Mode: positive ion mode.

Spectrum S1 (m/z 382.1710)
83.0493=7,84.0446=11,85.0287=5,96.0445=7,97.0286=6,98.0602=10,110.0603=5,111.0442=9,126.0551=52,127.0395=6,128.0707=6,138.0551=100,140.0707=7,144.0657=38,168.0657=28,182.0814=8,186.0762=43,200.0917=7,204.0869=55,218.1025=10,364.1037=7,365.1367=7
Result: Likely formula C15H27NO10 ([M+H]+, ion C15H28NO10+). Class: Organooxygen compounds. Estimated probability 0.98. Elutes at 61 s.
Assigned peaks: 218.1025 = C9H16NO5+; 204.0869 = C8H14NO5+; 200.0917 = C9H14NO4+; 186.0762 = C8H12NO4+; 182.0814 = C9H12NO3+; 168.0657 = C8H10NO3+; 144.0657 = C6H10NO3+; 140.0707 = C7H10NO2+; 138.0551 = C7H8NO2+; 128.0707 = C6H10NO2+; 127.0395 = C6H7O3+; 126.0551 = C6H8NO2+; 111.0442 = C6H7O2+; 110.0603 = C6H8NO+; 98.0602 = C5H8NO+; 97.0286 = C5H5O2+; 96.0445 = C5H6NO+; 85.0287 = C4H5O2+; 84.0446 = C4H6NO+; 83.0493 = C5H7O+

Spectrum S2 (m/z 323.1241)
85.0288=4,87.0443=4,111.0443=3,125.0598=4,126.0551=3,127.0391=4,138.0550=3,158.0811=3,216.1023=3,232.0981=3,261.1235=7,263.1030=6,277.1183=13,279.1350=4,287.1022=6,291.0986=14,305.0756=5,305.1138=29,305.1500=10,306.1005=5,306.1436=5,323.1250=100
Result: Ion formula C15H19N2O6+; adduct and structure open. Estimated probability 0.96. Elutes at 83 s.
Assigned peaks: 323.1250 = C15H19N2O6+ precursor; 305.1138 = C15H17N2O5+; 291.0986 = C14H15N2O5+; 287.1022 = C15H15N2O4+; 279.1350 = C14H19N2O4+; 277.1183 = C14H17N2O4+; 263.1030 = C13H15N2O4+; 261.1235 = C14H17N2O3+; 232.0981 = C13H14NO3+; 216.1023 = C13H14NO2+; 158.0811 = C7H12NO3+; 138.0550 = C7H8NO2+; 127.0391 = C6H7O3+; 126.0551 = C6H8NO2+; 125.0598 = C7H9O2+; 111.0443 = C6H7O2+; 87.0443 = C4H7O2+; 85.0288 = C4H5O2+

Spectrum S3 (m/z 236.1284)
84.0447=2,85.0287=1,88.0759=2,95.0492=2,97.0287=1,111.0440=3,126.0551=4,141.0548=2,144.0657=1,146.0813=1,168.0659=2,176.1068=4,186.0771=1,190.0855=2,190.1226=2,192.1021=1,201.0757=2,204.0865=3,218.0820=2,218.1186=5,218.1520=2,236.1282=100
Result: Ion formula C13H18NO3+; adduct and structure open. Estimated probability 0.99. Elutes at 62 s.
Assigned peaks: 236.1282 = C13H18NO3+ precursor; 218.1186 = C13H16NO2+; 192.1021 = C11H14NO2+; 190.1226 = C12H16NO+; 176.1068 = C11H14NO+; 168.0659 = C8H10NO3+; 146.0813 = C6H12NO3+; 144.0657 = C6H10NO3+; 141.0548 = C7H9O3+; 126.0551 = C6H8NO2+; 111.0440 = C6H7O2+; 97.0287 = C5H5O2+; 95.0492 = C6H7O+; 88.0759 = C4H10NO+; 85.0287 = C4H5O2+; 84.0447 = C4H6NO+

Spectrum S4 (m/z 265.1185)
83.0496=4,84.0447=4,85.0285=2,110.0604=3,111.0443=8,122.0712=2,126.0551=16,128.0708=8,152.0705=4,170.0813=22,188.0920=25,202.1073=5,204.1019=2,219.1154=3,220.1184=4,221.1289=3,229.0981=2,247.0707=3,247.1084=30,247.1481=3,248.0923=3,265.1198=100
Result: Likely formula C13H16N2O4 ([M+H]+, ion C13H17N2O4+). Estimated probability 0.79. Elutes at 72 s.
Assigned peaks: 265.1198 = C13H17N2O4+ precursor; 248.0923 = C13H14NO4+; 247.1084 = C13H15N2O3+; 229.0981 = C13H13N2O2+; 221.1289 = C12H17N2O2+; 204.1019 = C12H14NO2+; 188.0920 = C8H14NO4+; 170.0813 = C8H12NO3+; 152.0705 = C8H10NO2+; 128.0708 = C6H10NO2+; 126.0551 = C6H8NO2+; 111.0443 = C6H7O2+; 110.0604 = C6H8NO+; 85.0285 = C4H5O2+; 84.0447 = C4H6NO+; 83.0496 = C5H7O+

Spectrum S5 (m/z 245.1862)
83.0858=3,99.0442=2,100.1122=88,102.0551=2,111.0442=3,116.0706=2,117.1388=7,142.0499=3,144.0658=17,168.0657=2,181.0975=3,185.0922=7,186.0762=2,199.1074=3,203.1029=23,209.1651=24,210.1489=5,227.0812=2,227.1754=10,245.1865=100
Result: Likely formula C12H24N2O3 ([M+H]+, ion C12H25N2O3+). Class: Fatty Acyls. Estimated probability 0.95. Elutes at 87 s.
Chance of each structure for C12H24N2O3 [M+H]+: 6-(6-aminohexylamino)-6-oxohexanoic acid, NCCCCCCNC(=O)CCCCC(=O)O (in silico) 0.10; something else 0.90
Assigned peaks: 245.1865 = C12H25N2O3+ precursor; 227.1754 = C12H23N2O2+; 210.1489 = C12H20NO2+; 209.1651 = C12H21N2O+; 144.0658 = C6H10NO3+; 117.1388 = C6H17N2+; 100.1122 = C6H14N+

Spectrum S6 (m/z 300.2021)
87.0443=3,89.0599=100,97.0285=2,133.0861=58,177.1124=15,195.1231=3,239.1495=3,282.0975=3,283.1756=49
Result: Hexaethylene glycol, OCCOCCOCCOCCOCCOCCO; C12H26O7, [M+NH4]+. No standard was run. Class: Organooxygen compounds. Estimated probability 0.95. Elutes at 58 s.
Chance of each structure for C12H26O7 [M+NH4]+: Hexaethylene glycol, OCCOCCOCCOCCOCCOCCO 0.95; something else 0.05
Assigned peaks: 283.1756 = C12H27O7+; 133.0861 = C6H13O3+; 89.0599 = C4H9O2+

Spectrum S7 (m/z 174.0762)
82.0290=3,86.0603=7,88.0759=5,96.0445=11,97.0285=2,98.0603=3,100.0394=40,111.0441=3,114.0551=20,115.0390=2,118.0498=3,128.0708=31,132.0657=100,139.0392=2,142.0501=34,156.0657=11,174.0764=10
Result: Likely formula C7H11NO4 ([M+H]+, ion C7H12NO4+). Estimated probability 0.90. Elutes at 70 s.
Assigned peaks: 174.0764 = C7H12NO4+ precursor; 156.0657 = C7H10NO3+; 142.0501 = C6H8NO3+; 132.0657 = C5H10NO3+; 128.0708 = C6H10NO2+; 114.0551 = C5H8NO2+; 100.0394 = C4H6NO2+; 96.0445 = C5H6NO+; 88.0759 = C4H10NO+; 86.0603 = C4H8NO+

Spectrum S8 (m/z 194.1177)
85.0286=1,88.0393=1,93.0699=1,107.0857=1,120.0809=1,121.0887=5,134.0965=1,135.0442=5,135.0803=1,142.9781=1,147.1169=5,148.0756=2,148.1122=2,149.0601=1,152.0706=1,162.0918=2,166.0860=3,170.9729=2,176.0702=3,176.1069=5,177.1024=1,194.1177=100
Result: Ion formula C11H16NO2+; adduct and structure open. Estimated probability 1.00. Elutes at 88 s.
Assigned peaks: 194.1177 = C11H16NO2+ precursor; 176.1069 = C11H14NO+; 166.0860 = C9H12NO2+; 162.0918 = C10H12NO+; 152.0706 = C8H10NO2+; 149.0601 = C9H9O2+; 148.1122 = C10H14N+; 148.0756 = C9H10NO+; 135.0803 = C9H11O+; 135.0442 = C8H7O2+; 134.0965 = C9H12N+; 121.0887 = C8H11N+•; 120.0809 = C8H10N+; 107.0857 = C8H11+; 93.0699 = C7H9+; 88.0393 = C3H6NO2+; 85.0286 = C4H5O2+

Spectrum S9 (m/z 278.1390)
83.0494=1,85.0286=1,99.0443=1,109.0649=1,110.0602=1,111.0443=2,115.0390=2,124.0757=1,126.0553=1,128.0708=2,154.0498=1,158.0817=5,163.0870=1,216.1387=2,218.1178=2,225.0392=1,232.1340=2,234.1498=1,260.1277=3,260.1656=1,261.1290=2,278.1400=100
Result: Ion formula C15H20NO4+; adduct and structure open. Estimated probability 0.99. Elutes at 62 s.
Assigned peaks: 278.1400 = C15H20NO4+ precursor; 260.1277 = C15H18NO3+; 234.1498 = C14H20NO2+; 232.1340 = C14H18NO2+; 218.1178 = C13H16NO2+; 216.1387 = C14H18NO+; 158.0817 = C7H12NO3+; 154.0498 = C7H8NO3+; 128.0708 = C6H10NO2+; 126.0553 = C6H8NO2+; 124.0757 = C7H10NO+; 115.0390 = C5H7O3+; 111.0443 = C6H7O2+; 110.0602 = C6H8NO+; 109.0649 = C7H9O+; 99.0443 = C5H7O2+; 85.0286 = C4H5O2+; 83.0494 = C5H7O+

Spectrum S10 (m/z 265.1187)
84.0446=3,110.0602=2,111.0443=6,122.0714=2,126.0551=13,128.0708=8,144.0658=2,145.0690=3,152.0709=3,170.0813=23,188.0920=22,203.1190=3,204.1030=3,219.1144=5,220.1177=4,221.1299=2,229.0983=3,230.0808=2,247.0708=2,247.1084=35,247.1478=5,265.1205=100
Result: Unassigned. Elutes at 78 s.

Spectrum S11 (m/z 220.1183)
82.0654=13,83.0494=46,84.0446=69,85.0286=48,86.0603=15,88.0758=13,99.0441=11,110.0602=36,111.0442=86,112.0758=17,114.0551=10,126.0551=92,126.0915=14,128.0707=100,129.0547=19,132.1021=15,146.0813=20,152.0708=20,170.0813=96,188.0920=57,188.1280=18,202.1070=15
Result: Likely formula C9H17NO5 ([M+H]+, ion C9H18NO5+). Class: Organooxygen compounds. Estimated probability 0.99. Elutes at 64 s.
Assigned peaks: 202.1070 = C9H16NO4+; 188.0920 = C8H14NO4+; 170.0813 = C8H12NO3+; 152.0708 = C8H10NO2+; 146.0813 = C6H12NO3+; 132.1021 = C6H14NO2+; 129.0547 = C6H9O3+; 128.0707 = C6H10NO2+; 126.0915 = C7H12NO+; 126.0551 = C6H8NO2+; 114.0551 = C5H8NO2+; 112.0758 = C6H10NO+; 111.0442 = C6H7O2+; 110.0602 = C6H8NO+; 99.0441 = C5H7O2+; 88.0758 = C4H10NO+; 86.0603 = C4H8NO+; 85.0286 = C4H5O2+; 84.0446 = C4H6NO+; 83.0494 = C5H7O+; 82.0654 = C5H8N+

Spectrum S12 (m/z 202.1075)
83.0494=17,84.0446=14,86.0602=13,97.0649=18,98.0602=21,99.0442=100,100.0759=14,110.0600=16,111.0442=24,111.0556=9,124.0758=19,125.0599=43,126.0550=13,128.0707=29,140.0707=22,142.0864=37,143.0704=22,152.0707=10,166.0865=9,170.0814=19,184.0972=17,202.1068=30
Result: Ion formula C9H16NO4+; adduct and structure open. Estimated probability 1.00. Elutes at 81 s.
Assigned peaks: 202.1068 = C9H16NO4+ precursor; 184.0972 = C9H14NO3+; 170.0814 = C8H12NO3+; 166.0865 = C9H12NO2+; 152.0707 = C8H10NO2+; 143.0704 = C7H11O3+; 142.0864 = C7H12NO2+; 140.0707 = C7H10NO2+; 128.0707 = C6H10NO2+; 126.0550 = C6H8NO2+; 125.0599 = C7H9O2+; 124.0758 = C7H10NO+; 111.0442 = C6H7O2+; 110.0600 = C6H8NO+; 100.0759 = C5H10NO+; 99.0442 = C5H7O2+; 98.0602 = C5H8NO+; 97.0649 = C6H9O+; 86.0602 = C4H8NO+; 84.0446 = C4H6NO+; 83.0494 = C5H7O+

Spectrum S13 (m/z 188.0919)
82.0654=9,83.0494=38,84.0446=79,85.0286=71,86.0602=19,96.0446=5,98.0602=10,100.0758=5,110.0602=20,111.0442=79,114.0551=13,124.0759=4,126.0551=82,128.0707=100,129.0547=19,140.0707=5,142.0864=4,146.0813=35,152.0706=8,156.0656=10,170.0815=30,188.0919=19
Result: Ion formula C8H14NO4+; adduct and structure open. Class: Organooxygen compounds. Estimated probability 1.00. Elutes at 59 s.
Assigned peaks: 188.0919 = C8H14NO4+ precursor; 170.0815 = C8H12NO3+; 156.0656 = C7H10NO3+; 152.0706 = C8H10NO2+; 146.0813 = C6H12NO3+; 142.0864 = C7H12NO2+; 140.0707 = C7H10NO2+; 129.0547 = C6H9O3+; 128.0707 = C6H10NO2+; 126.0551 = C6H8NO2+; 114.0551 = C5H8NO2+; 111.0442 = C6H7O2+; 110.0602 = C6H8NO+; 100.0758 = C5H10NO+; 98.0602 = C5H8NO+; 96.0446 = C5H6NO+; 86.0602 = C4H8NO+; 85.0286 = C4H5O2+; 84.0446 = C4H6NO+; 83.0494 = C5H7O+; 82.0654 = C5H8N+

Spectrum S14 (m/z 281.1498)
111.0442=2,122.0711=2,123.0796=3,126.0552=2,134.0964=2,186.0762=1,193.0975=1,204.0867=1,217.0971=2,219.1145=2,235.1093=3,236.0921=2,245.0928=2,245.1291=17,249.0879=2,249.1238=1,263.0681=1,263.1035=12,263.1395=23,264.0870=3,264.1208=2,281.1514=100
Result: Ion formula C14H21N2O4+; adduct and structure open. Estimated probability 0.95. Elutes at 86 s.
Assigned peaks: 281.1514 = C14H21N2O4+ precursor; 263.1395 = C14H19N2O3+; 249.1238 = C13H17N2O3+; 245.1291 = C14H17N2O2+; 236.0921 = C12H14NO4+; 217.0971 = C12H13N2O2+; 193.0975 = C10H13N2O2+; 186.0762 = C8H12NO4+; 134.0964 = C9H12N+; 126.0552 = C6H8NO2+; 111.0442 = C6H7O2+

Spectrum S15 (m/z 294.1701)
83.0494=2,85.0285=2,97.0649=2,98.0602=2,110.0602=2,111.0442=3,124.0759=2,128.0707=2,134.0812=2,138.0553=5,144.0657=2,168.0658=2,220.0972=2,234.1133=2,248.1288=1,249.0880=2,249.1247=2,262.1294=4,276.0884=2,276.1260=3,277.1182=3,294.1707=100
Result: Ion formula C16H24NO4+; adduct and structure open. Estimated probability 0.97. Elutes at 75 s.
Assigned peaks: 294.1707 = C16H24NO4+ precursor; 248.1288 = C14H18NO3+; 234.1133 = C13H16NO3+; 220.0972 = C12H14NO3+; 168.0658 = C8H10NO3+; 144.0657 = C6H10NO3+; 138.0553 = C7H8NO2+; 134.0812 = C5H12NO3+; 128.0707 = C6H10NO2+; 124.0759 = C7H10NO+; 111.0442 = C6H7O2+; 110.0602 = C6H8NO+; 98.0602 = C5H8NO+; 97.0649 = C6H9O+; 85.0285 = C4H5O2+; 83.0494 = C5H7O+

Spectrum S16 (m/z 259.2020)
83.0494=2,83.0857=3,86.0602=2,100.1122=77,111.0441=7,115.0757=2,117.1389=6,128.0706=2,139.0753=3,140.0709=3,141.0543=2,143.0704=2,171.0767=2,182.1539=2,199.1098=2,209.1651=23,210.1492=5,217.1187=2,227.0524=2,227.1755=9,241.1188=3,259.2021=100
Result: Likely formula C13H26N2O3 ([M+H]+, ion C13H27N2O3+). Class: Fatty Acyls. Estimated probability 0.96. Elutes at 58 s.
Chance of each structure for C13H26N2O3 [M+H]+: methyl 6-(6-aminohexylamino)-6-oxohexanoate, COC(=O)CCCCC(=O)NCCCCCCN 0.45; 7-(6-aminohexylamino)-7-oxoheptanoic acid, NCCCCCCNC(=O)CCCCCC(=O)O 0.18; something else 0.37
Assigned peaks: 259.2021 = C13H27N2O3+ precursor; 227.1755 = C12H23N2O2+; 210.1492 = C12H20NO2+; 209.1651 = C12H21N2O+; 117.1389 = C6H17N2+; 111.0441 = C6H7O2+; 100.1122 = C6H14N+; 83.0857 = C6H11+

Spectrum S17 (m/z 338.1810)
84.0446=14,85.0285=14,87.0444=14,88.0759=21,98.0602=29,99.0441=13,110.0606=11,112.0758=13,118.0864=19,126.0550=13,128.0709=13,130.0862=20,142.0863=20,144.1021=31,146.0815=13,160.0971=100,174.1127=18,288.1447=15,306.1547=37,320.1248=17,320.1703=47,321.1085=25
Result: Ion formula C14H28NO8+; adduct and structure open. Class: Organooxygen compounds. Estimated probability 1.00. Elutes at 60 s.
Assigned peaks: 320.1703 = C14H26NO7+; 306.1547 = C13H24NO7+; 288.1447 = C13H22NO6+; 174.1127 = C8H16NO3+; 160.0971 = C7H14NO3+; 146.0815 = C6H12NO3+; 144.1021 = C7H14NO2+; 142.0863 = C7H12NO2+; 130.0862 = C6H12NO2+; 128.0709 = C6H10NO2+; 126.0550 = C6H8NO2+; 118.0864 = C5H12NO2+; 112.0758 = C6H10NO+; 110.0606 = C6H8NO+; 99.0441 = C5H7O2+; 98.0602 = C5H8NO+; 88.0759 = C4H10NO+; 87.0444 = C4H7O2+; 85.0285 = C4H5O2+; 84.0446 = C4H6NO+

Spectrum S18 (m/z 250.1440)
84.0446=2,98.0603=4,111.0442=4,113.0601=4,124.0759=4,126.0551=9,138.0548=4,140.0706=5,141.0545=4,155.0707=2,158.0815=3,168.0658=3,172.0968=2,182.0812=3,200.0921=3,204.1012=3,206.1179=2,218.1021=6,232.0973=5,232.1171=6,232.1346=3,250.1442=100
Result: Ion formula C14H20NO3+; adduct and structure open. Estimated probability 1.00. Elutes at 77 s.
Assigned peaks: 250.1442 = C14H20NO3+ precursor; 206.1179 = C12H16NO2+; 182.0812 = C9H12NO3+; 172.0968 = C8H14NO3+; 168.0658 = C8H10NO3+; 158.0815 = C7H12NO3+; 155.0707 = C8H11O3+; 141.0545 = C7H9O3+; 140.0706 = C7H10NO2+; 138.0548 = C7H8NO2+; 126.0551 = C6H8NO2+; 124.0759 = C7H10NO+; 113.0601 = C6H9O2+; 111.0442 = C6H7O2+; 98.0603 = C5H8NO+; 84.0446 = C4H6NO+

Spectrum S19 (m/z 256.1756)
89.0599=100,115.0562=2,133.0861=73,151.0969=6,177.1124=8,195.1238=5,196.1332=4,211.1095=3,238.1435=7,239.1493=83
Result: pentaethylene glycol, OCCOCCOCCOCCOCCO; C10H22O6, [M+NH4]+. No standard was run. Class: Organooxygen compounds. Estimated probability 0.91. Elutes at 87 s.
Chance of each structure for C10H22O6 [M+NH4]+: pentaethylene glycol, OCCOCCOCCOCCOCCO 0.91; something else 0.09
Assigned peaks: 239.1493 = C10H23O6+; 195.1238 = C8H19O5+; 177.1124 = C8H17O4+; 151.0969 = C6H15O4+; 133.0861 = C6H13O3+; 89.0599 = C4H9O2+

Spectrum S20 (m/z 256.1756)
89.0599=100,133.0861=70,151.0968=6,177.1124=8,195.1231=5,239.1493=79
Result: pentaethylene glycol, OCCOCCOCCOCCOCCO; C10H22O6, [M+NH4]+. No standard was run. Class: Organooxygen compounds. Estimated probability 0.91. Elutes at 62 s.
Chance of each structure for C10H22O6 [M+NH4]+: pentaethylene glycol, OCCOCCOCCOCCOCCO 0.91; something else 0.09
Assigned peaks: 239.1493 = C10H23O6+; 195.1231 = C8H19O5+; 177.1124 = C8H17O4+; 151.0968 = C6H15O4+; 133.0861 = C6H13O3+; 89.0599 = C4H9O2+

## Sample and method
Source given for the study: Ocean Environmental Samples
Instrument: Q Exactive
Study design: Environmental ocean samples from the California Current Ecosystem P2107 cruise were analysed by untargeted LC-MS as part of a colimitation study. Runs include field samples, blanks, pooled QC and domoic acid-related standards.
This injection: method: Q Exactive
Project: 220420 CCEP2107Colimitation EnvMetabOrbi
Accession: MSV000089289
